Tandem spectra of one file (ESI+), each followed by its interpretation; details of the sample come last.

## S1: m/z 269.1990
51.021 / 13% C4H3+; 65.038 / 20% C5H5+
66.046 / 28%; 77.038 / 24% C6H5+
78.038 / 14%; 80.049 / 74% C5H6N+
92.050 / 12% C6H6N+; 93.058 / 20%
107.060 / 100% C6H7N2+; 128.060 / 10%
139.053 / 12% C11H7+; 166.062 / 13%
167.067 / 16%; 168.076 / 22%
C18H25N2+; most likely C18H24N2 as [M+H]+. No structure assigned. Estimated probability 0.98. Elutes at 1.9 min.
Structure candidates for C18H24N2 [M+H]+, most likely first: 30% 6PPD, CC(C)CC(C)Nc1ccc(Nc2ccccc2)cc1; 21% 4-N-hexan-2-yl-1-N-phenylbenzene-1,4-diamine, CCCCC(C)Nc1ccc(Nc2ccccc2)cc1; 4% 4-N-(3-methylpentan-2-yl)-1-N-phenylbenzene-1,4-diamine, CCC(C)C(C)Nc1ccc(Nc2ccccc2)cc1; 45% none of these

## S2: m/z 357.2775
55.054 / 79% C4H7+; 67.053 / 100% C5H7+
69.069 / 16% C5H9+; 77.038 / 19% C6H5+
79.054 / 61% C6H7+; 81.069 / 52% C6H9+
85.065 / 27% C5H9O+; 91.053 / 99% C7H7+
93.069 / 64% C7H9+; 95.087 / 40% C7H11+
103.053 / 20% C8H7+; 105.069 / 59% C8H9+
131.085 / 19% C10H11+; 133.099 / 19% C10H13+
Best ion formula, uncertain: C24H37O2+. Estimated probability 0.56. Elutes at 2.2 min.

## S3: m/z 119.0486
50.015 / 59%; 51.022 / 100% C4H3+ (C4H4O lost)
52.016 / 16%; 61.008 / 46%
63.022 / 11% C5H3+ (C3H4O lost); 75.009 / 16%
79.053 / 24%
The ion is C8H7O+. Estimated probability 1.00. Elutes at 2.3 min.

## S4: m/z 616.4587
55.054 / 25% C4H7+; 56.057 / 7%
57.070 / 100% C4H9+; 58.072 / 14%
71.084 / 39% C5H11+; 73.026 / 7%
73.064 / 16% C4H9O+; 85.100 / 6% C6H13+
87.042 / 11% C4H7O2+; 89.060 / 46% C4H9O2+
166.901 / 10%; 178.118 / 6%
220.077 / 5%; 554.374 / 8%
C30H66NO11+; most likely C30H62O11 as [M+NH4]+. No structure assigned. Estimated probability 0.93. Elutes at 2.4 min.
Structure candidates for C30H62O11 [M+NH4]+, most likely first: 49% CCCCCCCCCCOCCOCCOCCOCCOCCOCCOCCOCCOCCOCCO; 51% none of these

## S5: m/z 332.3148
55.052 / 8%; 55.933 / 7%
56.050 / 32% C3H6N+; 57.070 / 100% C4H9+
59.067 / 8%; 60.046 / 7% C2H6NO+
65.038 / 7% C5H5+; 68.050 / 14% C4H6N+
69.034 / 5% C4H5O+; 71.086 / 7% C5H11+
74.059 / 19% C3H8NO+; 88.074 / 29% C4H10NO+
112.107 / 5%; 129.069 / 9%
The ion is C19H42NO3+. Estimated probability 0.96. Elutes at 2.4 min.
Structure candidates for C19H41NO3 [M+H]+, most likely first: 13% CCCCCCCCCCCCCCC[N+]([O-])(CCO)CCO (in silico); 4% 2-[3-dodecoxypropyl(2-hydroxyethyl)amino]ethanol, CCCCCCCCCCCCOCCCN(CCO)CCO; 3% CCCCCCCCCCCCCCOCN(CCO)CCO (in silico); 80% none of these

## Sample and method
Organism: Antarctic bacteria
Acquired on: Agilent QTOF
Study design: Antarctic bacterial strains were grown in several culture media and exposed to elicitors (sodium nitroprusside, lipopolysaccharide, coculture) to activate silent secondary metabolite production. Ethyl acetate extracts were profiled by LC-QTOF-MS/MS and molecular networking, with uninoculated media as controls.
This injection: medium: CGA
Title: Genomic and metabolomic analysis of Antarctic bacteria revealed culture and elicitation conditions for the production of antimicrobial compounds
Keywords: Metabolome, Antarctic, Bacteria
